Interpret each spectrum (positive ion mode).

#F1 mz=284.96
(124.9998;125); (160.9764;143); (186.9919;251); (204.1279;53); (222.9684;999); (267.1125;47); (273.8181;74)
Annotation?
Level 2: Tris(2-chloroethyl) phosphate | C6H12Cl3O4P | [M+H]+ | O=P(OCCCl)(OCCCl)OCCCl A positional isomer or stereoisomer could give the same spectrum. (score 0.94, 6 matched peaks). It comes off at 9.2 min.

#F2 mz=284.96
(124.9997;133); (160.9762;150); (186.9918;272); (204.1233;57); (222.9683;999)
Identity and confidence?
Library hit: Tris(2-chloroethyl) phosphate; C6H12Cl3O4P; [M+H]+; O=P(OCCCl)(OCCCl)OCCCl. It comes off at 9.7 min.

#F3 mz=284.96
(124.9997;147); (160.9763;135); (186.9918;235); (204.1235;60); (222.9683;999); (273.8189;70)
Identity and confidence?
C6H12Cl3O4P, seen as [M+H]+. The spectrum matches Tris(2-chloroethyl) phosphate, O=P(OCCCl)(OCCCl)OCCCl (MSI level 2). Stereochemistry is not determined. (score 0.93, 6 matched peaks). It comes off at 9.7 min.

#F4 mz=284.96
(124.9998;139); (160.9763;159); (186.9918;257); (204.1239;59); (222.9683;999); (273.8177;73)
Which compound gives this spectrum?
C6H12Cl3O4P, seen as [M+H]+. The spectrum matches Tris(2-chloroethyl) phosphate, O=P(OCCCl)(OCCCl)OCCCl (MSI level 2). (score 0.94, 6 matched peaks). It comes off at 9.8 min.

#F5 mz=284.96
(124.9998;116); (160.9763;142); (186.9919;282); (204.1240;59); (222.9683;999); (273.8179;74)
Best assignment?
Level 2: Tris(2-chloroethyl) phosphate | C6H12Cl3O4P | [M+H]+ | O=P(OCCCl)(OCCCl)OCCCl. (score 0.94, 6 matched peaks). It comes off at 10.4 min.

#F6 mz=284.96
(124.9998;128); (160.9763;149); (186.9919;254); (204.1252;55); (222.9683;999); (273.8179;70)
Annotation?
Tris(2-chloroethyl) phosphate, C6H12Cl3O4P, [M+H]+, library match (level 2). SMILES O=P(OCCCl)(OCCCl)OCCCl. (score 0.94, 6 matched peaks). It comes off at 10.4 min.

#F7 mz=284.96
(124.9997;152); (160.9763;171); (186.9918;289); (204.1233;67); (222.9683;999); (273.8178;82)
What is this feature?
Putatively Tris(2-chloroethyl) phosphate (C6H12Cl3O4P, [M+H]+): O=P(OCCCl)(OCCCl)OCCCl. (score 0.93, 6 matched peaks). It comes off at 10.5 min.

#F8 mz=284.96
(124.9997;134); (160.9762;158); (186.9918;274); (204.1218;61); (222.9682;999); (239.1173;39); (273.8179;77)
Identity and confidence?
C6H12Cl3O4P, seen as [M+H]+. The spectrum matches Tris(2-chloroethyl) phosphate, O=P(OCCCl)(OCCCl)OCCCl (MSI level 2). No standard was run, so an isomer is possible. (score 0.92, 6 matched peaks). It comes off at 11.2 min.

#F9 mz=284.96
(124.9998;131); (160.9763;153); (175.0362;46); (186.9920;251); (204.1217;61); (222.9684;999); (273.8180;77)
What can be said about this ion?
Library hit: Tris(2-chloroethyl) phosphate; C6H12Cl3O4P; [M+H]+; O(CCCl)P(=O)(OCCCl)OCCCl. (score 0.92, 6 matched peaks). It comes off at 11.3 min.

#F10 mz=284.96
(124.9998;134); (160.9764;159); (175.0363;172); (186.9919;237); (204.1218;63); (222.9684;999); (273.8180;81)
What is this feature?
Neutral formula C6H12Cl3O4P ([M+H]+); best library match Tris(2-chloroethyl) phosphate, SMILES O=P(OCCCl)(OCCCl)OCCCl. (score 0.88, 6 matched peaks). It comes off at 11.5 min.

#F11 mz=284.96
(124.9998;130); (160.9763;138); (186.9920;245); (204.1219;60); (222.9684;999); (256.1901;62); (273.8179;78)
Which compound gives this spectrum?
Neutral formula C6H12Cl3O4P ([M+H]+); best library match Tris(2-chloroethyl) phosphate, SMILES O=P(OCCCl)(OCCCl)OCCCl. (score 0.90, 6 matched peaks). It comes off at 11.9 min.

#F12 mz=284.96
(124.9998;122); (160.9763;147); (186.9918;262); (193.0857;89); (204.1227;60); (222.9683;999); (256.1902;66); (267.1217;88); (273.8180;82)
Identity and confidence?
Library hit: Tris(2-chloroethyl) phosphate; C6H12Cl3O4P; [M+H]+; C(Cl)COP(=O)(OCCCl)OCCCl. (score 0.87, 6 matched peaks). It comes off at 12.1 min.

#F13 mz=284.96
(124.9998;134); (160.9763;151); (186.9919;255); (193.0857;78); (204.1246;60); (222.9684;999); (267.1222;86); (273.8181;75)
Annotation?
C6H12Cl3O4P, seen as [M+H]+. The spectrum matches Tris(2-chloroethyl) phosphate, O=P(OCCCl)(OCCCl)OCCCl (MSI level 2). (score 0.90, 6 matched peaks). It comes off at 12.1 min.

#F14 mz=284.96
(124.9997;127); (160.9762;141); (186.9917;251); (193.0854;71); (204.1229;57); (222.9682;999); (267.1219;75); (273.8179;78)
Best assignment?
Putatively Tris(2-chloroethyl) phosphate (C6H12Cl3O4P, [M+H]+): O=P(OCCCl)(OCCCl)OCCCl. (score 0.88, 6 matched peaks). It comes off at 12.2 min.

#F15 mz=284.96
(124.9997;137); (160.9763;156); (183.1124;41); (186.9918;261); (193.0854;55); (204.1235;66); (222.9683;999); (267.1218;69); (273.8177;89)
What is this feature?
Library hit: Tris(2-chloroethyl) phosphate; C6H12Cl3O4P; [M+H]+; O=P(OCCCl)(OCCCl)OCCCl. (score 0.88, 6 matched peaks). It comes off at 12.3 min.

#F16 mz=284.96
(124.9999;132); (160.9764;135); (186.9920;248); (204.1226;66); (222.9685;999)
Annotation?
Tris(2-chloroethyl) phosphate, C6H12Cl3O4P, [M+H]+, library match (level 2). SMILES O=P(OCCCl)(OCCCl)OCCCl. It comes off at 12.9 min.

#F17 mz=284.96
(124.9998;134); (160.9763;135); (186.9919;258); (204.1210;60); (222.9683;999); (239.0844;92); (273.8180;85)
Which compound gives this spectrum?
[M+H]+, C6H12Cl3O4P, O=P(OCCCl)(OCCCl)OCCCl, Tris(2-chloroethyl) phosphate [level 2]. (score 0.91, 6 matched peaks). It comes off at 13.0 min.

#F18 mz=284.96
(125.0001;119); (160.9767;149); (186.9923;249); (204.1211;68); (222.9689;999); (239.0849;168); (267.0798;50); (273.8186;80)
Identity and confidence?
[M+H]+, C6H12Cl3O4P, O=P(OCCCl)(OCCCl)OCCCl, Tris(2-chloroethyl) phosphate [level 2]. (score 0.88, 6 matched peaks). It comes off at 13.2 min.

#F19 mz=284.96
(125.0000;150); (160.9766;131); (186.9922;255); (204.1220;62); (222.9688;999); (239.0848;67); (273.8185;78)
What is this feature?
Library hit: Tris(2-chloroethyl) phosphate; C6H12Cl3O4P; [M+H]+; C(Cl)COP(=O)(OCCCl)OCCCl. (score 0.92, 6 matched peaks). It comes off at 13.4 min.

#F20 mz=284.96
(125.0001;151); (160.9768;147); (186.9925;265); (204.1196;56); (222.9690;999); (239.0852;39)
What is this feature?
Putatively Tris(2-chloroethyl) phosphate (C6H12Cl3O4P, [M+H]+): O=P(OCCCl)(OCCCl)OCCCl. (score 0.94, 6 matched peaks). It comes off at 13.5 min.

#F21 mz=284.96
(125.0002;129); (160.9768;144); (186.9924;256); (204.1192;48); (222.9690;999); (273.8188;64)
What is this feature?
Tris(2-chloroethyl) phosphate, C6H12Cl3O4P, [M+H]+, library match (level 2). SMILES O=P(OCCCl)(OCCCl)OCCCl. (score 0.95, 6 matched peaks). It comes off at 13.6 min.

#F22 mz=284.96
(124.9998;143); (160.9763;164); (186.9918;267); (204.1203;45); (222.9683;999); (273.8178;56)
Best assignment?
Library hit: Tris(2-chloroethyl) phosphate; C6H12Cl3O4P; [M+H]+; O=P(OCCCl)(OCCCl)OCCCl. Regioisomers cannot be ruled out by MS2. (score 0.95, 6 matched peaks). It comes off at 13.6 min.

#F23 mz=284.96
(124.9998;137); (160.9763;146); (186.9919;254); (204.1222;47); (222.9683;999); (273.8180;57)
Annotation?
Level 2: Tris(2-chloroethyl) phosphate | C6H12Cl3O4P | [M+H]+ | O=P(OCCCl)(OCCCl)OCCCl. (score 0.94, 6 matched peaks). It comes off at 14.0 min.

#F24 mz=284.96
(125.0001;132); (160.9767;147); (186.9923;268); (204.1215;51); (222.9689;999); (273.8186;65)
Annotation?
[M+H]+, C6H12Cl3O4P, O=P(OCCCl)(OCCCl)OCCCl, Tris(2-chloroethyl) phosphate [level 2]. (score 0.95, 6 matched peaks). It comes off at 14.2 min.

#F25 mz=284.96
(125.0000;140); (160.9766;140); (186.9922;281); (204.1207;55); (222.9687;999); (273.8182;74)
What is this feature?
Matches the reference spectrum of Tris(2-chloroethyl) phosphate. Formula C6H12Cl3O4P, ion [M+H]+, structure O=P(OCCCl)(OCCCl)OCCCl. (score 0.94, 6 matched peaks). It comes off at 14.3 min.

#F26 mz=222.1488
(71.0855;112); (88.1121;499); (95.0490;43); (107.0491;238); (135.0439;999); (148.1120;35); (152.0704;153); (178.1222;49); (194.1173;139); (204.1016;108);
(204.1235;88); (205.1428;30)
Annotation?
Level 3: C13H19NO2 | [M+H]+ | CCCC(C)NC(C(=O)O)c1ccccc1 or isomer. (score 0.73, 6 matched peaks). It comes off at 14.4 min.
Assigned peaks: m/z 71.0855 C5H11+ (C8H9NO2 lost); m/z 88.1121 C5H14N+ (C8H6O2 lost); m/z 107.0491 C7H7O+ (C6H13NO lost); m/z 135.0439 C8H7O2+ (C5H13N lost); m/z 152.0704 C8H10NO2+ (C5H10 lost)

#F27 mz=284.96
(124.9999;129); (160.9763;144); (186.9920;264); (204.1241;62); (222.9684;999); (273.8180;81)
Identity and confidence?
C6H12Cl3O4P, seen as [M+H]+. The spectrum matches Tris(2-chloroethyl) phosphate, O=P(OCCCl)(OCCCl)OCCCl (MSI level 2). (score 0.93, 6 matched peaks). It comes off at 14.5 min.

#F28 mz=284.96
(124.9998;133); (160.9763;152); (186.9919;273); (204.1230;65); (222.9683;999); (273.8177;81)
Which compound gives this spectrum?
C6H12Cl3O4P, seen as [M+H]+. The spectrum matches Tris(2-chloroethyl) phosphate, O=P(OCCCl)(OCCCl)OCCCl (MSI level 2). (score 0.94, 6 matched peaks). It comes off at 14.8 min.

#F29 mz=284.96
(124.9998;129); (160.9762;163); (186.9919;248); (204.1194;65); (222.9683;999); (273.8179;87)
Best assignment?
Neutral formula C6H12Cl3O4P ([M+H]+); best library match Tris(2-chloroethyl) phosphate, SMILES O=P(OCCCl)(OCCCl)OCCCl. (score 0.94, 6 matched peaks). It comes off at 14.8 min.

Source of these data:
Study organism: Bacteria
Acquired on: LTQ Orbitrap
Medium: ISP-2 broth with sea salt
Material: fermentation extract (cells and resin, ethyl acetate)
Method: LTQ Orbitrap positive mode
Strain: isolate KP120
Title: Using molecular networking for microbial secondary metabolite bioprocessing
Keywords: Actinomycetes, Bacillus
